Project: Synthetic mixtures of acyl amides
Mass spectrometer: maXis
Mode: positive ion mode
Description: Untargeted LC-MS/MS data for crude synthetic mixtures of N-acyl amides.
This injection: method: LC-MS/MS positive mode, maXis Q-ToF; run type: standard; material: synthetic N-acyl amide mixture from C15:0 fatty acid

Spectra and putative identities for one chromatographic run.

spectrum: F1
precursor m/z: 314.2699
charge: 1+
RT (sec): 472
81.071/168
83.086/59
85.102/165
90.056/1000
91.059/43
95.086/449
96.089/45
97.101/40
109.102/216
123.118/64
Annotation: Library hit: O=C(O)C(C)NC(=O)CCCCCCCCCCCCCC; C18H35NO3; [M+H]+. Branching and double-bond position are not determined by this spectrum.
Assigned peaks: 81.071 = C6H9+; 83.086 = C6H11+; 85.102 = C6H13+; 90.056 = C3H8NO2+; 95.086 = C7H11+; 97.101 = C7H13+; 109.102 = C8H13+; 123.118 = C9H15+

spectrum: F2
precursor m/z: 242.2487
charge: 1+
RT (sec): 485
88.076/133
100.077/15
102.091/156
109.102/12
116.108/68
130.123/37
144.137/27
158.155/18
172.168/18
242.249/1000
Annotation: C15H32NO+; most likely C15H31NO as [M+H]+. No structure assigned. (p = 0.98).
Assigned peaks: 88.076 = C4H10NO+; 100.077 = C5H10NO+; 102.091 = C5H12NO+; 109.102 = C8H13+; 116.108 = C6H14NO+; 130.123 = C7H16NO+; 158.155 = C9H20NO+ (C6H12 lost); 242.249 = precursor

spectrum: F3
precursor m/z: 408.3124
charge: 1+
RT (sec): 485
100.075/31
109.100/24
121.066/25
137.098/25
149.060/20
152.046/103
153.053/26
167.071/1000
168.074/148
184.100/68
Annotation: Ion formula C24H42NO4+; adduct and structure open. (p = 0.93).
Assigned peaks: 167.071 = C9H11O3+

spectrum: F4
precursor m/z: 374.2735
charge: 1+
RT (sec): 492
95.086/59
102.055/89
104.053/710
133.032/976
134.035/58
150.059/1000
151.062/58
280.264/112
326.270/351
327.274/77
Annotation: C20H40NO3S+; most likely C20H39NO3S as [M+H]+. No structure assigned. Class: Carboxylic acids and derivatives. (p = 1.00).
Assigned peaks: 95.086 = C7H11+; 102.055 = C4H8NO2+; 104.053 = C4H10NS+; 133.032 = C5H9O2S+; 150.059 = C5H12NO2S+; 280.264 = C18H34NO+ (C2H6O2S lost); 326.270 = C19H36NO3+ (CH4S lost)

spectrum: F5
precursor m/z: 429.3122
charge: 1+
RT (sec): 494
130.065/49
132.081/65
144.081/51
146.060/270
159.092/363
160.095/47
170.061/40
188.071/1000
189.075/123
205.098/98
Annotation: Ion formula C26H41N2O3+; adduct and structure open. Class: Carboxylic acids and derivatives. (p = 1.00).
Assigned peaks: 130.065 = C9H8N+; 132.081 = C9H10N+; 144.081 = C10H10N+; 146.060 = C9H8NO+; 159.092 = C10H11N2+; 188.071 = C11H10NO2+; 205.098 = C11H13N2O2+

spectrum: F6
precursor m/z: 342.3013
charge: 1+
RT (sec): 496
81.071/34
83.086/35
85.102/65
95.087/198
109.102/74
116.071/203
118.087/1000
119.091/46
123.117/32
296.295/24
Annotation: C20H40NO3+; most likely C20H39NO3 as [M+H]+. No structure assigned. Class: Carboxylic acids and derivatives. (p = 0.94).
Assigned peaks: 85.102 = C6H13+; 95.087 = C7H11+; 109.102 = C8H13+; 116.071 = C5H10NO2+; 118.087 = C5H12NO2+

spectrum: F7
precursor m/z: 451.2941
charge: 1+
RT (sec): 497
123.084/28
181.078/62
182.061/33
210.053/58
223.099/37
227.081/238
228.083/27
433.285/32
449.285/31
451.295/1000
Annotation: C26H40N2NaO3+; most likely C26H40N2O3 as [M+Na]+. No structure assigned. Class: Carboxylic acids and derivatives. This ion alone may not settle the call. (p = 0.93).
Assigned peaks: 181.078 = C12H9N2+; 182.061 = C12H8NO+; 210.053 = C11H9NNaO2+; 227.081 = C11H12N2NaO2+; 433.285 = C26H38N2NaO2+ (H2O lost); 451.295 = precursor

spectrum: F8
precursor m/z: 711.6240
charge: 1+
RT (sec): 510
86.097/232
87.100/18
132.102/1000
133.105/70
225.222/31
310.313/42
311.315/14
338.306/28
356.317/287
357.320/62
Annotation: Ion formula C42H83N2O6+; adduct and structure open. Class: Carboxylic acids and derivatives. (p = 0.99).
Assigned peaks: 86.097 = C5H12N+; 132.102 = C6H14NO2+; 356.317 = C21H42NO3+
Chance of each structure for C21H41NO3 [2M+H]+: 4-methyl-2-(pentadecanoylamino)pentanoic acid, CCCCCCCCCCCCCCC(=O)NC(CC(C)C)C(=O)O (in silico): 15%; 3-methyl-2-(pentadecanoylamino)pentanoic acid, CCCCCCCCCCCCCCC(=O)NC(C(=O)O)C(C)CC: 3%; not listed: 82%

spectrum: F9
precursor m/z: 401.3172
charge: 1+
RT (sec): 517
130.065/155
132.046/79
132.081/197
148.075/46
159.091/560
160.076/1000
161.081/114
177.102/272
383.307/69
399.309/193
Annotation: C25H41N2O2+; most likely C25H40N2O2 as [M+H]+. No structure assigned. Class: Indoles and derivatives. (p = 0.99).
Assigned peaks: 130.065 = C9H8N+; 132.081 = C9H10N+; 148.075 = C9H10NO+; 159.091 = C10H11N2+; 160.076 = C10H10NO+; 177.102 = C10H13N2O+; 383.307 = C25H39N2O+ (H2O lost)
Chance of each structure for C25H40N2O2 [M+H]+: N-[2-(5-hydroxy-1H-indol-3-yl)ethyl]pentadecanamide, CCCCCCCCCCCCCCC(=O)NCCc1c[nH]c2ccc(O)cc12 (in silico): 15%; not listed: 85%

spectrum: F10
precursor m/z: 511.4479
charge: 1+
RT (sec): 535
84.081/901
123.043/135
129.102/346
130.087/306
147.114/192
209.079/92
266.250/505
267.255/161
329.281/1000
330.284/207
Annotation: C30H59N2O4+; most likely C30H58N2O4 as [M+H]+. No structure assigned. (p = 0.96).
Assigned peaks: 84.081 = C5H10N+; 129.102 = C6H13N2O+; 130.087 = C6H12NO2+; 147.114 = C6H15N2O2+; 329.281 = C18H37N2O3+
Chance of each structure for C30H58N2O4 [M+H]+: 2,6-bis(dodecanoylamino)hexanoic acid, CCCCCCCCCCCC(=O)NCCCCC(NC(=O)CCCCCCCCCCC)C(=O)O: 50%; not listed: 50%

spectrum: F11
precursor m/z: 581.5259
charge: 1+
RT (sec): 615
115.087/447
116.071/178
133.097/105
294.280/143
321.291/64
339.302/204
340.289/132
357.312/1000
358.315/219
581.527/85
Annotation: C35H69N2O4+; most likely C35H68N2O4 as [M+H]+. No structure assigned. Class: Carboxylic acids and derivatives. (p = 0.83).
Assigned peaks: 115.087 = C5H11N2O+; 116.071 = C5H10NO2+; 133.097 = C5H13N2O2+; 294.280 = C19H36NO+; 321.291 = C20H37N2O+; 339.302 = C20H39N2O2+; 357.312 = C20H41N2O3+; 581.527 = precursor
Chance of each structure for C35H68N2O4 [M+H]+: CCCCCCCCCCCCCCC(=O)NCCCC(NC(=O)CCCCCCCCCCCCCC)C(=O)O (in silico): 17%; not listed: 83%
